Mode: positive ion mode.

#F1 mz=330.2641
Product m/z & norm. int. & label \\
83.0857 & 6 & C6H11+ \\
95.0856 & 9 & C7H11+ \\
98.9843 & 58 &  \\
107.0858 & 7 & C8H11+ \\
109.1013 & 100 & C8H13+ \\
111.1169 & 12 & C8H15+ \\
121.1014 & 9 &  \\
123.0805 & 6 &  \\
123.1170 & 11 & C9H15+ \\
127.1119 & 36 & C8H15O+ \\
137.0962 & 7 & C9H13O+ \\
139.1119 & 8 & C9H15O+ \\
149.1326 & 8 & C11H17+ \\
155.1069 & 24 & C9H15O2+ \\
157.1224 & 8 & C9H17O2+ \\
173.1177 & 18 & C9H17O3+ \\
203.1796 & 8 & C15H23+ \\
221.1902 & 19 & C15H25O+ \\
267.1959 & 6 & C16H27O3+ loss of C2H9NO \\
277.2170 & 15 & C18H29O2+ loss of 2 H2O + NH3 \\
285.2062 & 19 & C16H29O4+ loss of C2H7N \\
295.2267 & 20 & C18H31O3+ loss of H2O + NH3 \\
What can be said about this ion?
Likely formula C18H32O4 ([M+NH4]+, ion C18H36NO4+). (p = 0.98). tR 553 s.

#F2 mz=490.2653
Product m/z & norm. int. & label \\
83.0494 & 64 & C5H7O+ \\
85.0286 & 36 & C4H5O2+ \\
89.0598 & 11 & C4H9O2+ \\
99.0442 & 11 & C5H7O2+ \\
111.0442 & 82 & C6H7O2+ \\
117.0548 & 11 & C5H9O3+ \\
127.0390 & 8 & C6H7O3+ \\
129.0547 & 63 & C6H9O3+ \\
133.1013 & 35 &  \\
143.0704 & 53 & C7H11O3+ \\
147.1170 & 8 & C11H15+ \\
151.1119 & 32 & C10H15O+ \\
155.0704 & 11 & C8H11O3+ \\
161.0813 & 22 & C7H13O4+ \\
171.0654 & 37 & C8H11O4+ \\
175.1119 & 8 & C12H15O+ \\
185.0811 & 15 & C9H13O4+ \\
187.0603 & 9 & C8H11O5+ \\
193.1225 & 29 & C12H17O2+ \\
203.0915 & 100 & C9H15O5+ \\
211.1330 & 61 & C12H19O3+ \\
231.0864 & 8 & C10H15O6+ \\
Identity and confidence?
Likely formula C23H36O10 ([M+NH4]+, ion C23H40NO10+). (p = 0.99). tR 554 s.

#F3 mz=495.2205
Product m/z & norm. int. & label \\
89.0421 & 16 &  \\
95.0855 & 6 & C7H11+ \\
97.0649 & 9 & C6H9O+ \\
107.0855 & 4 & C8H11+ \\
109.0650 & 6 & C7H9O+ \\
109.1014 & 5 & C8H13+ \\
115.0755 & 6 & C6H11O2+ \\
119.0857 & 5 & C9H11+ \\
121.1013 & 4 &  \\
123.0806 & 16 &  \\
124.9999 & 16 &  \\
131.0855 & 4 &  \\
133.1013 & 5 &  \\
137.0964 & 4 & C9H13O+ \\
139.0757 & 5 & C8H11O2+ \\
145.1011 & 6 & C11H13+ \\
149.0964 & 5 & C10H13O+ \\
151.0755 & 4 & C9H11O2+ \\
187.0193 & 20 &  \\
285.0949 & 100 & C11H18NaO7+ \\
495.2230 & 40 & C23H36NaO10+ (precursor) \\
Which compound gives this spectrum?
Likely formula C23H36O10 ([M+Na]+, ion C23H36NaO10+). Another ion of the same compound would help confirm this. (p = 0.92). tR 555 s.

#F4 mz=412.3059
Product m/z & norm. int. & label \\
91.0544 & 33 & C7H7+ \\
93.0700 & 48 & C7H9+ \\
95.0857 & 40 & C7H11+ \\
97.0650 & 30 & C6H9O+ \\
101.0600 & 30 & C5H9O2+ \\
105.0701 & 30 & C8H9+ \\
107.0856 & 42 & C8H11+ \\
109.0650 & 32 & C7H9O+ \\
111.0806 & 36 & C7H11O+ \\
119.0857 & 32 & C9H11+ \\
121.1013 & 45 &  \\
123.0806 & 100 &  \\
133.1013 & 43 &  \\
137.0962 & 29 & C9H13O+ \\
139.0755 & 65 & C8H11O2+ \\
147.1171 & 29 & C11H15+ \\
149.0964 & 35 & C10H13O+ \\
151.1121 & 52 & C10H15O+ \\
167.1067 & 36 & C10H15O2+ \\
175.1120 & 36 & C12H15O+ \\
183.1018 & 38 & C10H15O3+ \\
193.1225 & 39 & C12H17O2+ \\
Identity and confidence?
Ion formula C23H42NO5+; adduct and structure open. (p = 0.91). tR 556 s.

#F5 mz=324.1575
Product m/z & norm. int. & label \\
91.0543 & 7 & C7H7+ \\
119.0856 & 18 & C9H11+ \\
133.1013 & 24 &  \\
161.0963 & 14 & C11H13O+ \\
165.0912 & 9 & C10H13O2+ \\
179.1068 & 19 & C11H15O2+ \\
193.1225 & 100 & C12H17O2+ \\
207.1017 & 26 &  \\
229.0993 & 7 & C12H18ClO2+ loss of C2H9NO3 \\
239.1280 & 70 &  \\
What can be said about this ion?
Ion formula C14H27ClNO5+; adduct and structure open. (p = 0.91). tR 557 s.

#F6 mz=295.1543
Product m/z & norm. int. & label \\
105.0700 & 22 & C8H9+ \\
109.1013 & 22 & C8H13+ \\
119.0857 & 20 & C9H11+ \\
123.0805 & 25 &  \\
131.0857 & 23 &  \\
133.1013 & 51 &  \\
147.1170 & 86 & C11H15+ \\
157.1014 & 61 & C12H13+ \\
159.1171 & 72 & C12H15+ \\
171.1169 & 75 & C13H15+ \\
173.1327 & 45 & C13H17+ \\
175.1120 & 91 & C12H15O+ \\
189.1276 & 51 & C13H17O+ \\
203.1068 & 56 & C13H15O2+ loss of C3H8O3 \\
207.1382 & 32 & C13H19O2+ loss of C3H4O3 \\
217.1227 & 44 & C14H17O2+ loss of C2H6O3 \\
231.1383 & 100 & C15H19O2+ loss of CH2O2 + H2O \\
233.1539 & 35 & C15H21O2+ loss of CH2O3 \\
245.1175 & 20 & C15H17O3+ loss of CH6O2 \\
249.1473 & 30 &  \\
259.1327 & 17 & C16H19O3+ loss of 2 H2O \\
277.1440 & 38 & C16H21O4+ loss of H2O \\
Identity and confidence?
Likely formula C16H22O5 ([M+H]+, ion C16H23O5+). (p = 0.93). tR 558 s.

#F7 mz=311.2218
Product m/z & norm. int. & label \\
81.0702 & 14 & C6H9+ \\
83.0858 & 23 & C6H11+ \\
85.0650 & 13 & C5H9O+ \\
95.0856 & 28 & C7H11+ \\
97.0649 & 15 & C6H9O+ \\
107.0856 & 42 & C8H11+ \\
109.1013 & 71 & C8H13+ \\
111.0442 & 16 & C6H7O2+ \\
115.0756 & 14 & C6H11O2+ \\
119.0857 & 21 & C9H11+ \\
121.1013 & 30 &  \\
123.0806 & 25 &  \\
123.1169 & 53 & C9H15+ \\
125.0962 & 48 & C8H13O+ \\
133.1013 & 14 &  \\
135.1169 & 18 & C10H15+ \\
137.0963 & 13 & C9H13O+ \\
143.1068 & 19 & C8H15O2+ \\
149.1327 & 100 & C11H17+ \\
167.1433 & 14 & C11H19O+ \\
189.1640 & 25 & C14H21+ \\
205.1953 & 14 & C15H25+ \\
What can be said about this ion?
Ion formula C18H31O4+; adduct and structure open. (p = 1.00). tR 559 s.

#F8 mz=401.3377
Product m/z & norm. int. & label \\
81.0702 & 14 & C6H9+ \\
95.0857 & 16 & C7H11+ \\
97.0649 & 15 & C6H9O+ \\
101.0598 & 12 & C5H9O2+ \\
107.0855 & 13 & C8H11+ \\
109.0653 & 14 & C7H9O+ \\
109.1013 & 25 & C8H13+ \\
111.0805 & 12 & C7H11O+ \\
113.0599 & 17 & C6H9O2+ \\
115.0867 & 100 & C5H11N2O+ \\
119.0858 & 13 & C9H11+ \\
121.1015 & 18 &  \\
123.0806 & 22 &  \\
130.0865 & 12 & C6H12NO2+ \\
133.1014 & 12 &  \\
137.0964 & 18 & C9H13O+ \\
139.0756 & 19 & C8H11O2+ \\
145.1012 & 12 & C11H13+ \\
155.1068 & 12 & C9H15O2+ \\
365.1938 & 17 &  \\
383.3280 & 17 & C22H43N2O3+ loss of H2O \\
401.3372 & 21 & C22H45N2O4+ (precursor) \\
Best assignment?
Tentative composition C22H45N2O4+. (p = 0.57). tR 560 s.

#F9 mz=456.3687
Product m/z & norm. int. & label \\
93.0700 & 5 & C7H9+ \\
97.0649 & 4 & C6H9O+ \\
107.0857 & 7 & C8H11+ \\
109.0649 & 4 & C7H9O+ \\
119.0857 & 4 & C9H11+ \\
121.1013 & 8 &  \\
123.0805 & 11 &  \\
131.0857 & 16 &  \\
135.0806 & 6 & C9H11O+ \\
139.0755 & 5 & C8H11O2+ \\
145.1015 & 7 & C11H13+ \\
147.1170 & 4 & C11H15+ \\
149.0963 & 35 & C10H13O+ \\
151.1119 & 5 & C10H15O+ \\
163.1119 & 10 & C11H15O+ \\
167.1069 & 47 & C10H15O2+ \\
169.0865 & 5 & C9H13O3+ \\
181.1223 & 4 & C11H17O2+ \\
191.1069 & 17 & C12H15O2+ \\
209.1175 & 50 & C12H17O3+ \\
227.1279 & 21 & C12H19O4+ \\
230.2482 & 100 & C14H32NO+ \\
Identity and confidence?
Tentative composition C26H50NO5+. (p = 0.61). tR 561 s.

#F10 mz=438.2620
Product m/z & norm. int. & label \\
81.0701 & 8 & C6H9+ \\
83.0858 & 7 & C6H11+ \\
93.0701 & 9 & C7H9+ \\
95.0857 & 8 & C7H11+ \\
97.0649 & 8 & C6H9O+ \\
107.0856 & 12 & C8H11+ \\
109.1014 & 9 & C8H13+ \\
121.0650 & 8 & C8H9O+ \\
121.1013 & 11 &  \\
123.0807 & 8 &  \\
131.0856 & 32 &  \\
135.1168 & 8 & C10H15+ \\
145.1013 & 9 & C11H13+ \\
149.0964 & 17 & C10H13O+ \\
163.1121 & 8 & C11H15O+ \\
165.0913 & 23 & C10H13O2+ \\
191.1069 & 14 & C12H15O2+ \\
193.0863 & 8 & C11H13O3+ \\
209.1174 & 25 & C12H17O3+ \\
211.0968 & 8 & C11H15O4+ \\
230.2482 & 20 & C14H32NO+ \\
297.2429 & 100 & C18H33O3+ \\
Annotation?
[M+H]+ of LPE 15:1, C20H40NO7P (rule-based lipid annotation). tR 562 s.

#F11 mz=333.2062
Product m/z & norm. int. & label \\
93.0700 & 8 & C7H9+ \\
105.0700 & 10 & C8H9+ \\
107.0856 & 12 & C8H11+ \\
109.0649 & 15 & C7H9O+ \\
119.0857 & 11 & C9H11+ \\
121.1013 & 13 &  \\
123.0805 & 9 &  \\
131.0857 & 9 &  \\
133.1013 & 9 &  \\
135.0806 & 9 & C9H11O+ \\
143.0857 & 7 & C11H11+ \\
145.1014 & 8 & C11H13+ \\
149.0963 & 100 & C10H13O+ \\
157.1014 & 11 & C12H13+ \\
171.1170 & 10 & C13H15+ \\
189.1276 & 11 & C13H17O+ \\
197.1327 & 13 & C15H17+ \\
199.1121 & 6 & C14H15O+ \\
211.1485 & 7 & C16H19+ \\
215.1432 & 7 & C15H19O+ \\
255.1746 & 20 & C18H23O+ loss of C2H6O3 \\
333.2096 & 23 & C20H29O4+ (precursor) \\
Best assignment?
Ion formula C20H29O4+; adduct and structure open. (p = 1.00). tR 562 s.

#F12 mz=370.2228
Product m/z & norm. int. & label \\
115.0392 & 53 & C5H7O3+ \\
131.0857 & 12 &  \\
145.1014 & 15 & C11H13+ \\
171.0806 & 9 & C12H11O+ \\
183.1170 & 12 & C14H15+ \\
189.1277 & 8 & C13H17O+ \\
201.1277 & 19 & C14H17O+ \\
205.1226 & 20 & C13H17O2+ \\
211.1122 & 23 &  \\
215.1434 & 9 &  \\
225.1278 & 25 & C16H17O+ \\
229.1227 & 46 &  \\
243.1383 & 79 & C16H19O2+ \\
253.1230 & 11 & C17H17O2+ \\
261.1489 & 22 & C16H21O3+ \\
271.1333 & 67 & C17H19O3+ loss of C2H13NO3 \\
275.1644 & 20 & C17H23O3+ loss of C2H9NO3 \\
285.1490 & 14 & C18H21O3+ loss of CH11NO3 \\
289.1440 & 9 & C17H21O4+ loss of C2H11NO2 \\
303.1596 & 100 & C18H23O4+ loss of CH9NO2 \\
321.1700 & 13 & C18H25O5+ loss of CH7NO \\
335.1858 & 23 & C19H27O5+ loss of H2O + NH3 \\
What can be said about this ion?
Likely formula C19H28O6 ([M+NH4]+, ion C19H32NO6+). (p = 0.99). tR 562 s.

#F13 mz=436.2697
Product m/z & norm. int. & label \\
93.0700 & 5 & C7H9+ \\
105.0699 & 4 & C8H9+ \\
107.0856 & 7 & C8H11+ \\
121.0649 & 12 & C8H9O+ \\
121.1012 & 5 &  \\
131.0856 & 65 &  \\
145.1013 & 16 & C11H13+ \\
149.0962 & 26 & C10H13O+ \\
153.0547 & 4 & C8H9O3+ \\
163.1119 & 13 & C11H15O+ \\
191.1068 & 31 & C12H15O2+ \\
209.1173 & 100 & C12H17O3+ \\
Identity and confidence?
Ion formula C24H38NO6+; adduct and structure open. (p = 0.99). tR 563 s.

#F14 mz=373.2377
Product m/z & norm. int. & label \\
81.0702 & 11 & C6H9+ \\
93.0701 & 14 & C7H9+ \\
95.0857 & 11 & C7H11+ \\
97.0285 & 15 & C5H5O2+ \\
97.0648 & 11 & C6H9O+ \\
105.0701 & 9 & C8H9+ \\
107.0856 & 14 & C8H11+ \\
109.0650 & 9 & C7H9O+ \\
109.1016 & 11 & C8H13+ \\
119.0859 & 14 & C9H11+ \\
121.1014 & 26 &  \\
123.0806 & 17 &  \\
133.1013 & 10 &  \\
135.0806 & 9 & C9H11O+ \\
137.0961 & 11 & C9H13O+ \\
145.1014 & 26 & C11H13+ \\
149.0962 & 8 & C10H13O+ \\
163.1120 & 100 & C11H15O+ \\
181.1228 & 9 & C11H17O2+ \\
269.2669 & 10 &  \\
270.2703 & 24 &  \\
373.2395 & 21 & C23H33O4+ (precursor) \\
What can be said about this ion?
Ion formula C23H33O4+; adduct and structure open. (p = 1.00). tR 564 s.
Structure candidates for C23H32O4 [M+H]+, most likely first: Prorenoate, CC12CCC(=O)C=C1C1CC1C1C2CCC2(C)C1CCC2(O)CCC(=O)O 12%; none of these 88%

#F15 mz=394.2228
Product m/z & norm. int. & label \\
79.0545 & 11 & C6H7+ \\
91.0543 & 8 & C7H7+ \\
93.0700 & 16 & C7H9+ \\
105.0701 & 10 & C8H9+ \\
107.0492 & 11 & C7H7O+ \\
109.0649 & 15 & C7H9O+ \\
123.0806 & 9 &  \\
131.0857 & 10 &  \\
133.1013 & 29 &  \\
135.0442 & 26 & C8H7O2+ \\
137.0598 & 8 & C8H9O2+ \\
139.0755 & 12 & C8H11O2+ \\
147.1168 & 9 & C11H15+ \\
149.0963 & 9 & C10H13O+ \\
151.1120 & 100 & C10H15O+ \\
153.0549 & 16 & C8H9O3+ \\
167.0706 & 64 & C9H11O3+ \\
175.1120 & 21 & C12H15O+ \\
193.1225 & 72 & C12H17O2+ \\
211.1327 & 24 & C12H19O3+ \\
345.1695 & 9 & C20H25O5+ loss of CH7NO \\
377.1953 & 9 & C21H29O6+ loss of NH3 \\
What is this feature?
Likely formula C21H28O6 ([M+NH4]+, ion C21H32NO6+). (p = 1.00). tR 565 s.

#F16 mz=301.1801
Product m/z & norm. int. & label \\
91.0544 & 11 & C7H7+ \\
93.0701 & 13 & C7H9+ \\
95.0856 & 15 & C7H11+ \\
97.0649 & 10 & C6H9O+ \\
109.1013 & 11 & C8H13+ \\
143.0858 & 11 & C11H11+ \\
157.1015 & 14 & C12H13+ \\
159.0806 & 15 & C11H11O+ \\
160.0884 & 15 & C11H12O+• \\
171.1169 & 12 & C13H15+ \\
181.1012 & 15 & C14H13+ \\
193.1013 & 12 &  \\
195.1169 & 16 & C15H15+ \\
208.1247 & 22 & C16H16+• \\
209.1334 & 12 & C16H17+ loss of C3H8O3 \\
223.1484 & 100 & C17H19+ loss of C2H6O3 \\
236.1198 & 15 & C17H16O+• \\
241.1591 & 16 & C17H21O+ loss of C2H4O2 \\
251.1434 & 70 & C18H19O+ loss of CH6O2 \\
269.1539 & 59 & C18H21O2+ loss of CH4O \\
283.1699 & 14 & C19H23O2+ loss of H2O \\
301.1801 & 38 & C19H25O3+ (precursor) \\
What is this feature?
Ion formula C19H25O3+; adduct and structure open. (p = 1.00). tR 567 s.

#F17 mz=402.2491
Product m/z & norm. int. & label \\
85.0651 & 10 & C5H9O+ \\
107.0856 & 11 & C8H11+ \\
109.1014 & 12 & C8H13+ \\
113.0598 & 25 & C6H9O2+ \\
119.0858 & 10 & C9H11+ \\
121.1013 & 11 &  \\
131.0706 & 12 & C6H11O3+ \\
131.0856 & 24 &  \\
135.0806 & 12 & C9H11O+ \\
145.0860 & 26 & C7H13O3+ \\
145.1012 & 16 & C11H13+ \\
149.0963 & 73 & C10H13O+ \\
151.1120 & 13 & C10H15O+ \\
163.1120 & 25 & C11H15O+ \\
167.1068 & 72 & C10H15O2+ \\
191.1068 & 37 & C12H15O2+ \\
205.1224 & 15 & C13H17O2+ \\
209.1173 & 12 & C12H17O3+ \\
223.1331 & 100 & C13H19O3+ \\
237.1487 & 26 & C14H21O3+ \\
241.1436 & 51 & C13H21O4+ \\
251.1641 & 12 & C15H23O3+ \\
What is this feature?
Likely formula C20H32O7 ([M+NH4]+, ion C20H36NO7+). (p = 0.99). tR 568 s.

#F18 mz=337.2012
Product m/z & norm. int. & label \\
81.0701 & 13 & C6H9+ \\
93.0701 & 19 & C7H9+ \\
97.0650 & 11 & C6H9O+ \\
99.0806 & 20 & C6H11O+ \\
105.0701 & 12 & C8H9+ \\
107.0857 & 13 & C8H11+ \\
109.0650 & 16 & C7H9O+ \\
109.1014 & 15 & C8H13+ \\
119.0858 & 12 & C9H11+ \\
121.1013 & 15 &  \\
123.0806 & 17 &  \\
127.0755 & 38 & C7H11O2+ \\
131.0858 & 22 &  \\
133.1014 & 45 &  \\
147.1171 & 20 & C11H15+ \\
149.0963 & 15 & C10H13O+ \\
151.1120 & 100 & C10H15O+ \\
175.1121 & 43 & C12H15O+ \\
193.1227 & 47 & C12H17O2+ \\
279.1935 & 20 &  \\
319.1909 & 13 & C19H27O4+ loss of H2O \\
337.2003 & 28 & C19H29O5+ (precursor) \\
What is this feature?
Ion formula C19H29O5+; adduct and structure open. (p = 0.95). tR 568 s.

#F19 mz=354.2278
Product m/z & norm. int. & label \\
81.0701 & 8 & C6H9+ \\
93.0700 & 12 & C7H9+ \\
95.0856 & 5 & C7H11+ \\
99.0806 & 16 & C6H11O+ \\
105.0700 & 7 & C8H9+ \\
107.0857 & 6 & C8H11+ \\
109.0650 & 10 & C7H9O+ \\
109.1014 & 7 & C8H13+ \\
121.1014 & 6 &  \\
123.0806 & 7 &  \\
127.0755 & 34 & C7H11O2+ \\
133.1013 & 39 &  \\
137.0598 & 6 & C8H9O2+ \\
139.0755 & 7 & C8H11O2+ \\
147.1170 & 17 & C11H15+ \\
151.1120 & 100 & C10H15O+ \\
175.1120 & 43 & C12H15O+ \\
193.1225 & 42 & C12H17O2+ \\
211.1331 & 11 & C12H19O3+ \\
231.1383 & 5 &  \\
319.1913 & 19 & C19H27O4+ loss of H2O + NH3 \\
337.2015 & 55 & C19H29O5+ loss of NH3 \\
What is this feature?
Likely formula C19H28O5 ([M+NH4]+, ion C19H32NO5+). (p = 0.99). tR 569 s.
Structure candidates for C19H28O5 [M+NH4]+, most likely first: Lasiojasmonate A, CCC=CCC1C(=O)CCC1CC(=O)OCC1C(C)OC(=O)C1C 42%; CCC=CCC1CC(=O)CC1CC(=O)OCC1C(C)OC(=O)C1C 15%; none of these 43%

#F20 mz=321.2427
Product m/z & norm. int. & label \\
107.0856 & 5 & C8H11+ \\
109.1013 & 4 & C8H13+ \\
119.0856 & 5 & C9H11+ \\
121.1013 & 5 &  \\
133.1013 & 6 &  \\
135.1169 & 9 & C10H15+ \\
147.1169 & 9 & C11H15+ \\
149.0963 & 6 & C10H13O+ \\
151.1119 & 5 & C10H15O+ \\
161.1326 & 6 & C12H17+ \\
163.1119 & 14 & C11H15O+ \\
175.1482 & 5 & C13H19+ \\
275.2372 & 19 & C19H31O+ loss of CH2O2 \\
303.2321 & 100 & C20H31O2+ loss of H2O \\
What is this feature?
Likely formula C20H32O3 ([M+H]+, ion C20H33O3+). (p = 0.90). tR 569 s.
Structure candidates for C20H32O3 [M+H]+, most likely first: 12,15-Epoxy-13,14-dimethyloctadeca-12,14,16-trienoic acid, CC=Cc1oc(CCCCCCCCCCC(=O)O)c(C)c1C 44%; 6-Oxocativic acid, CC1=CC(=O)C2C(C)(C)CCCC2(C)C1CCC(C)CC(=O)O 6%; none of these 50%

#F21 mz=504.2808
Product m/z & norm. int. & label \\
83.0493 & 26 & C5H7O+ \\
85.0285 & 19 & C4H5O2+ \\
99.0441 & 60 & C5H7O2+ \\
111.0442 & 35 & C6H7O2+ \\
117.0547 & 20 & C5H9O3+ \\
125.0598 & 19 & C7H9O2+ \\
129.0547 & 16 & C6H9O3+ \\
133.1013 & 35 &  \\
143.0704 & 33 & C7H11O3+ \\
147.1169 & 19 & C11H15+ \\
149.0963 & 19 & C10H13O+ \\
151.0757 & 16 & C9H11O2+ \\
151.1119 & 86 & C10H15O+ \\
175.1119 & 15 & C12H15O+ \\
179.1068 & 14 & C11H15O2+ \\
193.1225 & 100 & C12H17O2+ \\
213.0759 & 17 & C10H13O5+ \\
277.1437 & 18 & C16H21O4+ \\
303.1594 & 24 &  \\
321.1700 & 21 &  \\
353.1961 & 18 & C19H29O6+ \\
423.2018 & 22 & C22H31O8+ loss of C2H11NO2 \\
Best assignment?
Likely formula C24H38O10 ([M+NH4]+, ion C24H42NO10+). (p = 0.97). tR 571 s.

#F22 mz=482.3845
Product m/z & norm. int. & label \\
79.0545 & 4 & C6H7+ \\
93.0700 & 5 & C7H9+ \\
105.0700 & 5 & C8H9+ \\
107.0856 & 7 & C8H11+ \\
121.0649 & 13 & C8H9O+ \\
121.1012 & 6 &  \\
131.0857 & 73 &  \\
145.1013 & 17 & C11H13+ \\
149.0963 & 28 & C10H13O+ \\
153.0549 & 5 & C8H9O3+ \\
163.1119 & 13 & C11H15O+ \\
191.1068 & 31 & C12H15O2+ \\
209.1174 & 100 & C12H17O3+ \\
256.2637 & 4 & C16H34NO+ \\
274.2743 & 93 & C16H36NO2+ \\
Which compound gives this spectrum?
Level 4: C28H52NO5+. tR 571 s.

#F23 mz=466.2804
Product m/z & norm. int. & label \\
91.0542 & 4 & C7H7+ \\
105.0699 & 11 & C8H9+ \\
119.0856 & 55 & C9H11+ \\
121.0648 & 5 & C8H9O+ \\
123.0804 & 10 &  \\
133.1013 & 6 &  \\
137.0961 & 7 & C9H13O+ \\
139.0755 & 6 & C8H11O2+ \\
143.0856 & 15 & C11H11+ \\
147.0805 & 52 & C10H11O+ \\
151.1119 & 8 & C10H15O+ \\
161.0962 & 59 & C11H13O+ \\
163.1118 & 14 & C11H15O+ \\
165.0911 & 27 & C10H13O2+ \\
179.1068 & 52 & C11H15O2+ \\
189.0911 & 72 & C12H13O2+ \\
193.1223 & 5 & C12H17O2+ \\
197.1173 & 73 & C11H17O3+ \\
207.1017 & 68 & C12H15O3+ \\
221.1174 & 75 & C13H17O3+ \\
239.1279 & 100 & C13H19O4+ \\
Which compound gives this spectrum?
Likely formula C25H36O7 ([M+NH4]+, ion C25H40NO7+). (p = 0.97). tR 571 s.

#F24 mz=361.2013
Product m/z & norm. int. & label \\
81.0702 & 4 & C6H9+ \\
105.0701 & 5 & C8H9+ \\
107.0857 & 5 & C8H11+ \\
109.0650 & 5 & C7H9O+ \\
109.1012 & 4 & C8H13+ \\
123.0806 & 6 &  \\
135.0442 & 7 & C8H7O2+ \\
137.0964 & 4 & C9H13O+ \\
151.0757 & 12 & C9H11O2+ \\
153.0549 & 100 & C8H9O3+ \\
207.1382 & 6 & C13H19O2+ \\
361.2009 & 26 & C21H29O5+ (precursor) \\
Annotation?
Ion formula C21H29O5+; adduct and structure open. (p = 1.00). tR 572 s.

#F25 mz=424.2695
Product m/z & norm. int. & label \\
93.0700 & 10 & C7H9+ \\
95.0856 & 17 & C7H11+ \\
97.0649 & 9 & C6H9O+ \\
107.0856 & 10 & C8H11+ \\
109.0650 & 9 & C7H9O+ \\
109.1014 & 16 & C8H13+ \\
119.0857 & 14 & C9H11+ \\
123.0806 & 18 &  \\
131.0857 & 9 &  \\
133.1013 & 100 &  \\
137.0963 & 12 & C9H13O+ \\
139.0755 & 14 & C8H11O2+ \\
141.0548 & 11 & C7H9O3+ \\
151.1120 & 36 & C10H15O+ \\
161.0964 & 11 & C11H13O+ \\
175.1123 & 9 & C12H15O+ \\
179.1069 & 39 & C11H15O2+ \\
193.1226 & 27 & C12H17O2+ \\
197.1172 & 18 & C11H17O3+ \\
211.1330 & 37 & C12H19O3+ \\
273.1260 & 11 &  \\
407.2440 & 24 & C23H35O6+ loss of NH3 \\
Best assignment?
Likely formula C23H34O6 ([M+NH4]+, ion C23H38NO6+). (p = 0.99). tR 573 s.

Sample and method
Species: Pseudo-nitzschia cuspidata
Mass spectrometer: Q Exactive
Treatment: jasmonic acid
Method: Q Exactive
Data set: 220420 PcuspJA EnvMetabOrbi
